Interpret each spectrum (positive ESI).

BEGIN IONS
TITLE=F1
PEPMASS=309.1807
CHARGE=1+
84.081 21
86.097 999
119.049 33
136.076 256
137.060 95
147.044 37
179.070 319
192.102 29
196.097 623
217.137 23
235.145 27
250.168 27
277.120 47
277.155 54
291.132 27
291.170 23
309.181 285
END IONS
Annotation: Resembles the [M+H]+ spectrum of Ile-Tyr (CCC(C)C(N)C(=O)NC(Cc1ccc(O)cc1)C(=O)O, m/z 295.1652); the precursor differs by +CH2. (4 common, 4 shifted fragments) Likely C16H24N2O4, observed as [M+H]+. Suggests one more CH2 (methylated form or homolog). Treat the relationship as a lead only. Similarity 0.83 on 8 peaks. RT = 4.2 min.
Fragment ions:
  84.081: C5H10N+
  86.097: C5H12N+
  119.049: C8H7O+
  136.076: C8H10NO+
  137.060: C8H9O2+
  147.044: C9H7O2+
  179.070: C10H11O3+
  196.097: C10H14NO3+
  309.181: precursor

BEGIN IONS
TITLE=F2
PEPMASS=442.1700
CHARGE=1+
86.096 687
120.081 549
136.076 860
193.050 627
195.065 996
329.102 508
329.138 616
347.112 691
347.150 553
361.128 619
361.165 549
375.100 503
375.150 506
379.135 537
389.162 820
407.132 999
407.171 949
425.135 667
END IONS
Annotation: The ion is C20H28NO10+. RT = 5.3 min.
Fragment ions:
  193.050: C10H9O4+
  195.065: C10H11O4+
  329.102: C18H17O6+
  329.138: C19H21O5+
  347.112: C18H19O7+ loss of C2H9NO3
  347.150: C19H23O6+ loss of CH5NO4
  361.128: C19H21O7+ loss of CH7NO3
  407.132: C20H23O9+ loss of H2O + NH3

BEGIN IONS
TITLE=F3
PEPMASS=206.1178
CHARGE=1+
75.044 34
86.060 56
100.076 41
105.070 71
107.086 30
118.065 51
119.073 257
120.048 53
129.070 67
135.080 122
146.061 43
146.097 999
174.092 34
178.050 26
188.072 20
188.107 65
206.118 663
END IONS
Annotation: The ion is C12H16NO2+. May be an in-source fragment. RT = 3.2 min.
Fragment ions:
  86.060: C4H8NO+
  100.076: C5H10NO+
  105.070: C8H9+
  118.065: C8H8N+ loss of C4H8O2
  119.073: C8H9N+•
  129.070: C10H9+ loss of C2H7NO2
  135.080: C9H11O+ loss of C3H5NO
  146.061: C9H8NO+ loss of C3H8O
  146.097: C10H12N+ loss of C2H4O2
  188.107: C12H14NO+ loss of H2O
  206.118: precursor

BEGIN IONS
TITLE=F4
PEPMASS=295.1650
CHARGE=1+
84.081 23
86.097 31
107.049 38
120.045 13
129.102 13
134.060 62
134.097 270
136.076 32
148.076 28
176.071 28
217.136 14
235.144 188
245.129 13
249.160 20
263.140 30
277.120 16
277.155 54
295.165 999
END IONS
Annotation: Ion C15H23N2O4+, likely [M+H]+ of C15H22N2O4; structure open. RT = 3.3 min.
Fragment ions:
  84.081: C5H10N+
  86.097: C5H12N+
  107.049: C7H7O+
  120.045: C7H6NO+
  129.102: C6H13N2O+
  134.060: C8H8NO+
  134.097: C9H12N+
  136.076: C8H10NO+
  148.076: C9H10NO+
  176.071: C10H10NO2+
  235.144: C13H19N2O2+ loss of C2H4O2
  245.129: C14H17N2O2+ loss of CH6O2
  249.160: C14H21N2O2+ loss of CH2O2
  277.155: C15H21N2O3+ loss of H2O
  295.165: precursor

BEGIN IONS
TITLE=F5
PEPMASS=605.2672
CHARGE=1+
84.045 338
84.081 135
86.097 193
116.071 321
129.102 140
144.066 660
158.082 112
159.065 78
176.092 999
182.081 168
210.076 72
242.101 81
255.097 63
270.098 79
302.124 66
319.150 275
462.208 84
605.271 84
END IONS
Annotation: Ion C25H41N4O13+, likely [M+H]+ of C25H40N4O13; structure open. Likely class: Carboxylic acids and derivatives. RT = 4.0 min.
Fragment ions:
  84.045: C4H6NO+
  84.081: C5H10N+
  86.097: C5H12N+
  116.071: C5H10NO2+
  129.102: C6H13N2O+
  144.066: C6H10NO3+
  158.082: C7H12NO3+
  159.065: C7H11O4+
  176.092: C7H14NO4+
  182.081: C9H12NO3+
  210.076: C10H12NO4+
  270.098: C12H16NO6+
  302.124: C13H20NO7+
  319.150: C13H23N2O7+
  462.208: C19H32N3O10+
  605.271: precursor
Structure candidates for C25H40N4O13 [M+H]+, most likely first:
  15% COC(=O)CCC(NC(=O)CCC(NC(=O)CCC(NC(=O)CCC(N)C(=O)OC)C(=O)OC)C(=O)OC)C(=O)OC (in silico)
  85% not listed

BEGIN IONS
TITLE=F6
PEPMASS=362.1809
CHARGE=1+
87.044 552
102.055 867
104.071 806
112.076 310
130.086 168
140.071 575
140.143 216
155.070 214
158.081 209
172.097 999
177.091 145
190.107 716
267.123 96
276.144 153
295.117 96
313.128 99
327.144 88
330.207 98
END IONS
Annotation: The ion is C16H28NO8+. RT = 5.3 min.
Fragment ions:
  87.044: C4H7O2+
  155.070: C8H11O3+
  158.081: C7H12NO3+
  172.097: C8H14NO3+
  177.091: C11H13O2+
  190.107: C8H16NO4+
  267.123: C14H19O5+ loss of C2H9NO3
  276.144: C12H22NO6+ loss of C4H6O2
  295.117: C15H19O6+ loss of CH9NO2
  313.128: C15H21O7+ loss of CH7NO
  327.144: C16H23O7+ loss of H2O + NH3

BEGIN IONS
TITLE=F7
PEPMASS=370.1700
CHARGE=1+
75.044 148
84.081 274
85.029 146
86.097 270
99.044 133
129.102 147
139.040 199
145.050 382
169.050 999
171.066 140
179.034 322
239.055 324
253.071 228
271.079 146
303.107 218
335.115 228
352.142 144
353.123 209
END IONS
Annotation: The ion is C14H28NO10+. RT = 3.7 min.
Fragment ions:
  75.044: C3H7O2+
  85.029: C4H5O2+
  99.044: C5H7O2+
  139.040: C7H7O3+
  145.050: C6H9O4+
  169.050: C8H9O4+
  171.066: C8H11O4+
  179.034: C9H7O4+
  239.055: C11H11O6+
  253.071: C12H13O6+
  303.107: C13H19O8+ loss of CH9NO2

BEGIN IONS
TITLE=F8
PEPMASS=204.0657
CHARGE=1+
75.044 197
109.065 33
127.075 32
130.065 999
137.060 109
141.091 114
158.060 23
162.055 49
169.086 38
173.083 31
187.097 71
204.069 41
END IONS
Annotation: Ion C11H10NO3+, likely [M+H]+ of C11H9NO3; structure open. RT = 4.3 min.
Fragment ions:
  130.065: C9H8N+ loss of C2H2O3
  137.060: C8H9O2+ loss of C3HNO
  162.055: C9H8NO2+ loss of C2H2O
Structure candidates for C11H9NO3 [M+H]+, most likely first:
  7% Indole-3-pyrubate, O=C(O)C(=O)Cc1c[nH]c2ccccc12
  4% methyl 4-oxo-1H-quinoline-2-carboxylate, COC(=O)c1cc(=O)c2ccccc2[nH]1
  89% not listed

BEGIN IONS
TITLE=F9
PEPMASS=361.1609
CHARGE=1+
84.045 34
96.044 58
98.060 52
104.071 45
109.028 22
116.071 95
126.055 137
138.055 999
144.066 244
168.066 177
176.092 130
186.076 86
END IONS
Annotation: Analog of (anNAM)-A (CC(=O)NC1C2OCC(O2)C(O)C1OC(C)C(=O)NC(C)C(=O)O); mass difference +14.0157, +CH2. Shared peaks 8, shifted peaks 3. Formula C15H24N2O8, [M+H]+. The scaffold is a hypothesis. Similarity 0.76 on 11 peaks. RT = 3.7 min.
Fragment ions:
  84.045: C4H6NO+
  98.060: C5H8NO+
  104.071: C4H10NO2+
  126.055: C6H8NO2+
  138.055: C7H8NO2+
  144.066: C6H10NO3+
  168.066: C8H10NO3+
  176.092: C7H14NO4+
  186.076: C8H12NO4+

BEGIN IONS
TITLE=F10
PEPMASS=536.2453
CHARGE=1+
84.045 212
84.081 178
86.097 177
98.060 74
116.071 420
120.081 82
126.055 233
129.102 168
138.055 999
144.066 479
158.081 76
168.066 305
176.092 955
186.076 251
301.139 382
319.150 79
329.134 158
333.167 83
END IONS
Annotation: Ion C22H38N3O12+, likely [M+H]+ of C22H37N3O12; structure open. Likely class: Saccharolipids. RT = 3.8 min.
Fragment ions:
  84.045: C4H6NO+
  84.081: C5H10N+
  86.097: C5H12N+
  98.060: C5H8NO+
  116.071: C5H10NO2+
  120.081: C8H10N+
  126.055: C6H8NO2+
  129.102: C6H13N2O+
  138.055: C7H8NO2+
  144.066: C6H10NO3+
  158.081: C7H12NO3+
  168.066: C8H10NO3+
  176.092: C7H14NO4+
  186.076: C8H12NO4+
  301.139: C13H21N2O6+
  319.150: C13H23N2O7+
  329.134: C14H21N2O7+
  333.167: C14H25N2O7+
Structure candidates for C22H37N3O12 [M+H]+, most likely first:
  15% COC(=O)CCC(NC(=O)C(C)NC(=O)C(C)OC1C(O)C(CO)OC(OC)C1NC(C)=O)C(=O)OC (in silico)
  85% not listed

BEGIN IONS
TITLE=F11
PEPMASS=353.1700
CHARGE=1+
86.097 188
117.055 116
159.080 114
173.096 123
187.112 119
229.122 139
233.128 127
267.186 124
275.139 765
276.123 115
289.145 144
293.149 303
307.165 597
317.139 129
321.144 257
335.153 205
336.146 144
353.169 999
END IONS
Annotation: The ion is C17H25N2O6+. RT = 4.8 min.
Fragment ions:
  86.097: C5H12N+
  117.055: C5H9O3+
  159.080: C11H11O+
  173.096: C12H13O+
  187.112: C13H15O+
  229.122: C15H17O2+
  233.128: C13H17N2O2+
  275.139: C15H19N2O3+ loss of C2H6O3
  276.123: C15H18NO4+ loss of C2H7NO2
  293.149: C15H21N2O4+ loss of C2H4O2
  307.165: C16H23N2O4+ loss of CH2O2
  321.144: C16H21N2O5+ loss of CH4O
  336.146: C17H22NO6+ loss of NH3
  353.169: precursor

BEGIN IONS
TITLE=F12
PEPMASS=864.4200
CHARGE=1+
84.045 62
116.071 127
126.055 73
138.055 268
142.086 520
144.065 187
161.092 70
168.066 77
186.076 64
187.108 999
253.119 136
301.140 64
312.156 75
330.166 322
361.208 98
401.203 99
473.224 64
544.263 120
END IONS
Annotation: Ion C36H62N7O17+, likely [M+H]+ of C36H61N7O17; structure open. Likely class: Carboxylic acids and derivatives. RT = 3.4 min.
Fragment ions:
  84.045: C4H6NO+
  116.071: C5H10NO2+
  126.055: C6H8NO2+
  138.055: C7H8NO2+
  142.086: C7H12NO2+
  144.065: C6H10NO3+
  161.092: C6H13N2O3+
  168.066: C8H10NO3+
  186.076: C8H12NO4+
  187.108: C8H15N2O3+
  253.119: C12H17N2O4+
  361.208: C15H29N4O6+

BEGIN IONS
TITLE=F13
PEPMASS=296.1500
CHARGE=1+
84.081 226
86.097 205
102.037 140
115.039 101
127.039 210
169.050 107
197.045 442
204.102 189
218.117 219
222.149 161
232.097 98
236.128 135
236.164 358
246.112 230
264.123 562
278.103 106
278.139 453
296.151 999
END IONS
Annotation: The ion is C15H22NO5+. RT = 3.8 min.
Fragment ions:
  84.081: C5H10N+
  86.097: C5H12N+
  115.039: C5H7O3+
  127.039: C6H7O3+
  169.050: C8H9O4+
  197.045: C9H9O5+ loss of C6H13N
  204.102: C12H14NO2+ loss of C3H8O3
  218.117: C13H16NO2+ loss of C2H6O3
  222.149: C13H20NO2+ loss of C2H2O3
  232.097: C13H14NO3+ loss of C2H8O2
  236.128: C13H18NO3+ loss of C2H4O2
  246.112: C14H16NO3+ loss of CH6O2
  264.123: C14H18NO4+ loss of CH4O
  278.139: C15H20NO4+ loss of H2O
  296.151: precursor

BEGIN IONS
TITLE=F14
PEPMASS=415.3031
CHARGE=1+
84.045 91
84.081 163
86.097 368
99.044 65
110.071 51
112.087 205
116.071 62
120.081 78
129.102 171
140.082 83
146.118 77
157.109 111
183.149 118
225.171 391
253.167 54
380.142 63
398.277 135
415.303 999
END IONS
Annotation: Ion C19H39N6O4+, likely [M+H]+ of C19H38N6O4; structure open. Likely class: Polypeptides. RT = 4.2 min.
Fragment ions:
  84.045: C4H6NO+
  84.081: C5H10N+
  86.097: C5H12N+
  99.044: C5H7O2+
  110.071: C5H8N3+
  112.087: C5H10N3+
  116.071: C5H10NO2+
  120.081: C8H10N+
  129.102: C6H13N2O+
  140.082: C6H10N3O+
  146.118: C7H16NO2+
  157.109: C6H13N4O+
  183.149: C10H19N2O+
  225.171: C11H21N4O+
  253.167: C12H21N4O2+
  398.277: C19H36N5O4+ loss of NH3
  415.303: precursor

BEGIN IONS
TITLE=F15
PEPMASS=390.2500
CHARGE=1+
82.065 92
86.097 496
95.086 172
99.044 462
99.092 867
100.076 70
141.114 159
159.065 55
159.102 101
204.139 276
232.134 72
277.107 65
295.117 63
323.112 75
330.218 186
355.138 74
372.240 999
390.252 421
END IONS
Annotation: Ion C20H32N5O3+, likely [M+H]+ of C20H31N5O3; structure open. Likely class: Carboxylic acids and derivatives. RT = 5.1 min.
Fragment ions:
  82.065: C5H8N+
  86.097: C5H12N+
  95.086: C7H11+
  99.044: C5H7O2+
  99.092: C5H11N2+
  100.076: C5H10NO+
  141.114: C6H13N4+
  159.102: C8H15O3+
  204.139: C13H18NO+
  232.134: C14H18NO2+
  330.218: C19H28N3O2+ loss of CH4N2O
  372.240: C20H30N5O2+ loss of H2O
  390.252: precursor
Structure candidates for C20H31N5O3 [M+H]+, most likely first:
  20% Bacithrocin A 1, CC(C)CC(=O)NC(Cc1ccccc1)C(=O)NC(C=O)CCCNC(=N)N
  13% CC(C)CC(NC(=O)Cc1ccccc1)C(=O)NC(C=O)CCCN=C(N)N
  67% not listed

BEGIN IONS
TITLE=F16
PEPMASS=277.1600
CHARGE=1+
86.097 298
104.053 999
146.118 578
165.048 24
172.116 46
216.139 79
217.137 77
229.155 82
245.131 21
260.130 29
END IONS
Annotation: Ion C12H25N2O3S+, likely [M+H]+ of C12H24N2O3S; structure open. Likely class: Carboxylic acids and derivatives. RT = 4.7 min.
Fragment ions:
  86.097: C5H12N+
  104.053: C4H10NS+
  146.118: C7H16NO2+
  172.116: C9H18NS+
  217.137: C10H21N2OS+ loss of C2H4O2
  229.155: C11H21N2O3+ loss of CH4S

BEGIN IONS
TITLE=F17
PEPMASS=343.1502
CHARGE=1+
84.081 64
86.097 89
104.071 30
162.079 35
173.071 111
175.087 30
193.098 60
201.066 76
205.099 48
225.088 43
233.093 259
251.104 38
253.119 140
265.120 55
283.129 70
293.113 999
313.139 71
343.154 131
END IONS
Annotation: Ion C15H23N2O7+, likely [M+H]+ of C15H22N2O7; structure open. Likely class: Carboxylic acids and derivatives. RT = 4.4 min.
Fragment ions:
  84.081: C5H10N+
  86.097: C5H12N+
  173.071: C10H9N2O+
  193.098: C10H13N2O2+
  225.088: C10H13N2O4+
  233.093: C12H13N2O3+
  253.119: C12H17N2O4+ loss of C3H6O3
  283.129: C13H19N2O5+ loss of C2H4O2
  293.113: C14H17N2O5+ loss of CH6O2
  313.139: C14H21N2O6+ loss of CH2O
  343.154: precursor

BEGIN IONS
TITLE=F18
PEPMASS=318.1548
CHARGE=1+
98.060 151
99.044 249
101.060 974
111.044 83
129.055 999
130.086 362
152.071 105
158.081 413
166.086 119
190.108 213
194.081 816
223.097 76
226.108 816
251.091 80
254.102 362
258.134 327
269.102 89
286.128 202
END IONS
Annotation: The ion is C14H24NO7+. Likely class: Carboxylic acids and derivatives. RT = 5.4 min.
Fragment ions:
  98.060: C5H8NO+
  99.044: C5H7O2+
  101.060: C5H9O2+
  111.044: C6H7O2+
  129.055: C6H9O3+
  130.086: C6H12NO2+
  152.071: C8H10NO2+
  158.081: C7H12NO3+
  166.086: C9H12NO2+
  190.108: C8H16NO4+
  223.097: C12H15O4+ loss of C2H9NO3
  226.108: C11H16NO4+ loss of C3H8O3
  251.091: C13H15O5+ loss of CH9NO2
  254.102: C12H16NO5+ loss of C2H8O2
  258.134: C12H20NO5+ loss of C2H4O2
  269.102: C13H17O6+ loss of CH7NO
  286.128: C13H20NO6+ loss of CH4O

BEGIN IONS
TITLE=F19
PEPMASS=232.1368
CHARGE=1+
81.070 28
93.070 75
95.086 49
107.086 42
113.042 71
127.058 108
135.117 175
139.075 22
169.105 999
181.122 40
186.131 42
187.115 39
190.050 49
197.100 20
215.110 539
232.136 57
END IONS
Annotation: The ion is C11H22NO2S+. Likely class: Carboxylic acids and derivatives. RT = 4.9 min.
Fragment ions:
  93.070: C7H9+
  95.086: C7H11+
  107.086: C8H11+
  113.042: C6H9S+
  127.058: C7H11S+
  135.117: C10H15+ loss of CH7NO2S
  169.105: C10H17S+ loss of CH5NO2
  181.122: C11H17O2+ loss of H5NS
  186.131: C10H20NS+ loss of CH2O2
  215.110: C11H19O2S+ loss of NH3
  232.136: precursor

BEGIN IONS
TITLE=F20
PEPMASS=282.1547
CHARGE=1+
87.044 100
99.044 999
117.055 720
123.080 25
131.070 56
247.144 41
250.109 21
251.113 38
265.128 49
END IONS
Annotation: Ion C11H24NO7+, likely [M+NH4]+ of C11H20O7; structure open. RT = 4.6 min.
Fragment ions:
  87.044: C4H7O2+
  99.044: C5H7O2+
  117.055: C5H9O3+
  131.070: C6H11O3+
  265.128: C11H21O7+ loss of NH3

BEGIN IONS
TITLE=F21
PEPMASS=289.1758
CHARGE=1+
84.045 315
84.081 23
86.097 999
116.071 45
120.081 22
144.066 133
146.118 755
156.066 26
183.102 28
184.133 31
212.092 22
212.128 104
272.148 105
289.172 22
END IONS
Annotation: Ion C13H25N2O5+, likely [M+H]+ of C13H24N2O5; structure open. Likely class: Carboxylic acids and derivatives. RT = 4.2 min.
Fragment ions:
  84.045: C4H6NO+
  86.097: C5H12N+
  116.071: C5H10NO2+
  144.066: C6H10NO3+
  146.118: C7H16NO2+
  212.128: C11H18NO3+ loss of C2H7NO2
  272.148: C13H22NO5+ loss of NH3
Structure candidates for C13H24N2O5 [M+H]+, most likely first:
  13% COC(=O)C(N)CCC(=O)NC(CC(C)C)C(=O)OC (in silico)
  87% not listed

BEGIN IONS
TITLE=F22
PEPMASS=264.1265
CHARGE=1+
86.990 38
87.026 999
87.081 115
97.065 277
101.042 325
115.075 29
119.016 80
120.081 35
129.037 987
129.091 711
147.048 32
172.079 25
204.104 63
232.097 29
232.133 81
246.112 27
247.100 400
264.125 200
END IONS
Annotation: Tentative composition C11H22NO4S+. RT = 4.8 min.
Fragment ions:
  87.026: C4H7S+
  87.081: C5H11O+
  97.065: C6H9O+
  101.042: C5H9S+
  119.016: C4H7O2S+
  129.037: C6H9OS+
  129.091: C7H13O2+
  247.100: C11H19O4S+ loss of NH3
  264.125: precursor

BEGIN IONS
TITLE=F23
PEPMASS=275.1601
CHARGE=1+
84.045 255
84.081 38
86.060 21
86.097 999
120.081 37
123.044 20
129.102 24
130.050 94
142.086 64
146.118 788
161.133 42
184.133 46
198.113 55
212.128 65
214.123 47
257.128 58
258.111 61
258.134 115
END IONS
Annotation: Level 3: related to the [M+H]+ ion of gamma-Glutamylleucine, CC(C)CC(NC(=O)CCC(N)C(=O)O)C(=O)O, with +CH2 (+14.0157 Da). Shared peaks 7, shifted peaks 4. Ion C12H23N2O5+, neutral C12H22N2O5. Most simply one more CH2 (methylated form or homolog), position undetermined. Treat the relationship as a lead only. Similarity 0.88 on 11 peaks. RT = 3.8 min.
Fragment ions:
  84.045: C4H6NO+
  86.060: C4H8NO+
  86.097: C5H12N+
  130.050: C5H8NO3+
  146.118: C7H16NO2+
  184.133: C10H18NO2+ loss of C2H5NO3
  198.113: C10H16NO3+ loss of C2H7NO2
  212.128: C11H18NO3+ loss of CH5NO2
  258.134: C12H20NO5+ loss of NH3

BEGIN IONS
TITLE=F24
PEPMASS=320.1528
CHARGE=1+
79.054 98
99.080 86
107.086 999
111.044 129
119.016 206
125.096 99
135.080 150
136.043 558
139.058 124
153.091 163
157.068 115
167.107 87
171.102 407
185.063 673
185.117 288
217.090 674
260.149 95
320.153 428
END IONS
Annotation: Ion C14H26NO5S+, likely [M+H]+ of C14H25NO5S; structure open. Likely class: Carboxylic acids and derivatives. RT = 4.9 min.
Fragment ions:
  79.054: C6H7+
  99.080: C6H11O+
  107.086: C8H11+
  111.044: C6H7O2+
  119.016: C4H7O2S+
  125.096: C8H13O+
  135.080: C9H11O+
  136.043: C4H10NO2S+
  139.058: C8H11S+
  153.091: C9H13O2+
  157.068: C8H13OS+
  167.107: C10H15O2+
  171.102: C9H15O3+
  185.063: C9H13O2S+
  185.117: C10H17O3+
  217.090: C10H17O3S+
  260.149: C12H22NO5+ loss of C2H4S
  320.153: precursor

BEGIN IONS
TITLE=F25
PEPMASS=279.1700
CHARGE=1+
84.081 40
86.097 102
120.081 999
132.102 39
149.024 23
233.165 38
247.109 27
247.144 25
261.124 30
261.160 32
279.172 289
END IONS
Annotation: Neutral formula C15H22N2O3 ([M+H]+); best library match H-Phe-Leu-OH, SMILES CC(C)CC(NC(=O)C(N)Cc1ccccc1)C(=O)O. The spectrum does not separate it from Phenylalanylisoleucine (CCC(C)C(NC(=O)C(N)Cc1ccccc1)C(=O)O). Compound class: Organic acids and derivatives / Carboxylic acids and derivatives. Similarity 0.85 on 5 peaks. RT = 3.8 min.
Fragment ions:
  84.081: C5H10N+
  86.097: C5H12N+
  120.081: C8H10N+
  132.102: C6H14NO2+
  233.165: C14H21N2O+ loss of CH2O2
  279.172: precursor

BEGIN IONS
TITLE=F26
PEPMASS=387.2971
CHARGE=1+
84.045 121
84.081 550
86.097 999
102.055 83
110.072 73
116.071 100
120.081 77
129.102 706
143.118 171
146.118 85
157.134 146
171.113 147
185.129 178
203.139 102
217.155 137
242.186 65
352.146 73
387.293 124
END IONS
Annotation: Ion C19H39N4O4+, likely [M+H]+ of C19H38N4O4; structure open. Likely class: Polypeptides. RT = 4.0 min.
Fragment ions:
  84.045: C4H6NO+
  84.081: C5H10N+
  86.097: C5H12N+
  102.055: C4H8NO2+
  110.072: C5H8N3+
  116.071: C5H10NO2+
  120.081: C8H10N+
  129.102: C6H13N2O+
  143.118: C7H15N2O+
  146.118: C7H16NO2+
  157.134: C8H17N2O+
  171.113: C8H15N2O2+
  185.129: C9H17N2O2+
  203.139: C9H19N2O3+
  217.155: C10H21N2O3+
  242.186: C12H24N3O2+
  387.293: precursor

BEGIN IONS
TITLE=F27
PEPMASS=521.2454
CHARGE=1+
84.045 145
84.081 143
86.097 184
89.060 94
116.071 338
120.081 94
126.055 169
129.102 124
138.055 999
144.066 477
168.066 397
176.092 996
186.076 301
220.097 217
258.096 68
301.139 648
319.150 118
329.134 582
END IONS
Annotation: The ion is C21H37N4O11+. Another ion of the same compound would help confirm this. RT = 4.3 min.
Fragment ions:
  84.045: C4H6NO+
  84.081: C5H10N+
  86.097: C5H12N+
  89.060: C4H9O2+
  116.071: C5H10NO2+
  120.081: C8H10N+
  126.055: C6H8NO2+
  129.102: C6H13N2O+
  138.055: C7H8NO2+
  144.066: C6H10NO3+
  168.066: C8H10NO3+
  176.092: C7H14NO4+
  186.076: C8H12NO4+
  220.097: C12H14NO3+
  301.139: C13H21N2O6+
  319.150: C13H23N2O7+
  329.134: C14H21N2O7+

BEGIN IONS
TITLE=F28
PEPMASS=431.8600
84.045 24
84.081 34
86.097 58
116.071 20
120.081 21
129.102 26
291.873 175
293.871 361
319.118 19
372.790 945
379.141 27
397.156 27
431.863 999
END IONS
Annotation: No annotation. RT = 4.2 min

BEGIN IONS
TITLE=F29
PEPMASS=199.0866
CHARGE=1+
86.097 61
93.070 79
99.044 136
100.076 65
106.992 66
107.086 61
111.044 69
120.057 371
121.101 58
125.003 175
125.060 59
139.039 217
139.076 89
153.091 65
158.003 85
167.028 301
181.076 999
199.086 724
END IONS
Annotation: Ion C12H11N2O+, likely [M+H]+ of C12H10N2O; structure open. RT = 3.8 min.
Fragment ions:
  120.057: C8H8O+•
  181.076: C12H9N2+ loss of H2O
  199.086: precursor

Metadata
Source given for the study: environmental samples
MS platform: Q Exactive
Study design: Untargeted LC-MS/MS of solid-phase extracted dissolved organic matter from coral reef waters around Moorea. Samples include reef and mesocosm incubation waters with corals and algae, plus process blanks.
Extract: solid-phase extraction (PPL)
Setting: coral reef, Moorea
Material: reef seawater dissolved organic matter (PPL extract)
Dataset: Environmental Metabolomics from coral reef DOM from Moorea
